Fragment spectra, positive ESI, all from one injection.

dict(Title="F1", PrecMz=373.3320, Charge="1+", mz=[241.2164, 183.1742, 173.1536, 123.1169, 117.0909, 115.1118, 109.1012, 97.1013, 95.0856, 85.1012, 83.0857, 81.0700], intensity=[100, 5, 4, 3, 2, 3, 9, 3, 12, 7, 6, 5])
Likely formula C22H44O4 ([M+H]+, ion C22H45O4+). Class: Fatty Acyls. Confidence 0.88. Eluted at 12.3 min.

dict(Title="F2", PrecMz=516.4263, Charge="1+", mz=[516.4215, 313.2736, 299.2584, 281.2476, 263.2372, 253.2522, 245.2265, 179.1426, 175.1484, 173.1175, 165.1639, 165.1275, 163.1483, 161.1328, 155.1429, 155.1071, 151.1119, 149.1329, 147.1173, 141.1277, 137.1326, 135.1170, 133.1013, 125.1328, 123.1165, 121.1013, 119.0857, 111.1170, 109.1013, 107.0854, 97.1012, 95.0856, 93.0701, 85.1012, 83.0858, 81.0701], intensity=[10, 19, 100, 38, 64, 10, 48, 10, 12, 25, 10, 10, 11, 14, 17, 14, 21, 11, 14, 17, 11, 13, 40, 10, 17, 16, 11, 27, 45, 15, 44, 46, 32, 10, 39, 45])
The ion is C29H58NO6+. Confidence 0.97. Eluted at 12.5 min.

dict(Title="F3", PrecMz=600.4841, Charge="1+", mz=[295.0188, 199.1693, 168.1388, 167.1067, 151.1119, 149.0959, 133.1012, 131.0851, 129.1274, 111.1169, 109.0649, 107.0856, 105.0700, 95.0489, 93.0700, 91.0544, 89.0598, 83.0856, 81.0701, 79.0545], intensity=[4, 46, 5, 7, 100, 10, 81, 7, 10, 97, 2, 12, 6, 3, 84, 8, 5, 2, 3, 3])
Ion formula probably C34H66NO7+. This ion alone may not settle the call. Confidence 0.76. Eluted at 12.2 min.

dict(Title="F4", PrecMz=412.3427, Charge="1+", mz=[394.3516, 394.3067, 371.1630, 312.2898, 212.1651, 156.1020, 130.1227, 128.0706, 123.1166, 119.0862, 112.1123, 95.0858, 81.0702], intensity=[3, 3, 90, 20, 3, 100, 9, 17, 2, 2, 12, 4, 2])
Assigned ions: 312.2898 C19H38NO2+, 156.1020 C8H14NO2+. The ion is C24H46NO4+. Confidence 1.00. Eluted at 12.3 min.

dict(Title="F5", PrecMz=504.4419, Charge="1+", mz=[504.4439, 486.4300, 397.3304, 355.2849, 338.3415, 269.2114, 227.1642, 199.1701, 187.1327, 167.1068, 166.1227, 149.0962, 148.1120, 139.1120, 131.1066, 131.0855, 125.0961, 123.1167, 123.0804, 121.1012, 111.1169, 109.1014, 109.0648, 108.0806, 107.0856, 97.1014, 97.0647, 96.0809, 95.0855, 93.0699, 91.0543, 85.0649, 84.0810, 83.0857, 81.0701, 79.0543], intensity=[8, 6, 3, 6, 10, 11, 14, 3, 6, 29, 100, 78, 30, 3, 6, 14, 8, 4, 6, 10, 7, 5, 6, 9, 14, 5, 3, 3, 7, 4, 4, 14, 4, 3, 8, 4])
The ion is C32H58NO3+. Confidence 0.98. Eluted at 12.4 min.

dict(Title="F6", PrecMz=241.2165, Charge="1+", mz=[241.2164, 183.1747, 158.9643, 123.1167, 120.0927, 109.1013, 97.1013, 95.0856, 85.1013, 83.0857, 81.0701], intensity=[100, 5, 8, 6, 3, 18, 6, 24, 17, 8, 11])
Fragment formulas: 109.1013 C8H13+, 95.0856 C7H11+. The ion is C15H29O2+. Confidence 1.00. Eluted at 12.3 min.

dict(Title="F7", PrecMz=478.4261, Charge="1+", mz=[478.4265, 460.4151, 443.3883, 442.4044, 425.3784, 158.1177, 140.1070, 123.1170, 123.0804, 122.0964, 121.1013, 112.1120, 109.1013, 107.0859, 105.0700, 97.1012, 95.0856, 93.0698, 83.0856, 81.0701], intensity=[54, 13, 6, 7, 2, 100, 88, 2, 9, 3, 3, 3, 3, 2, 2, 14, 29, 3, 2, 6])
Assigned ions: 158.1177 C8H16NO2+, 140.1070 C8H14NO+, 121.1013 C9H13+, 97.1012 C7H13+, 95.0856 C7H11+, 81.0701 C6H9+. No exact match. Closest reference: FA 22:1 amide of gamma-aminobutyric acid ([M+H]+ 424.3785), shifted by +54.0470 (+C4H6). That gives C30H55NO3 ([M+H]+). Treat the relationship as a lead only. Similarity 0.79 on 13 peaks. Eluted at 12.4 min.

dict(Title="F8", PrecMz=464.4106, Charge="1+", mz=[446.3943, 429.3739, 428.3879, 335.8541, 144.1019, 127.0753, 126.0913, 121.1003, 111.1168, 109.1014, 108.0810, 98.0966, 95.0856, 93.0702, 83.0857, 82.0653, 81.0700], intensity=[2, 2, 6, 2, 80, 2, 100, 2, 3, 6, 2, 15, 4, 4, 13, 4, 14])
Assigned ions: 144.1019 C7H14NO2+, 126.0913 C7H12NO+, 98.0966 C6H12N+, 81.0700 C6H9+. Likely formula C29H53NO3 ([M+H]+, ion C29H54NO3+). Confidence 0.74. Eluted at 12.3 min.

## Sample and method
Source given for the study: environmental samples
MS platform: Q Exactive
Preparation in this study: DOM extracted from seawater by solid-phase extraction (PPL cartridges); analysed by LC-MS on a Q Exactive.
Setting: coral reef
Extract: solid-phase extraction (PPL)
Method: Q Exactive LC-MS
Material: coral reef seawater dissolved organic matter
Title: DOM - Curacao Coral Reef
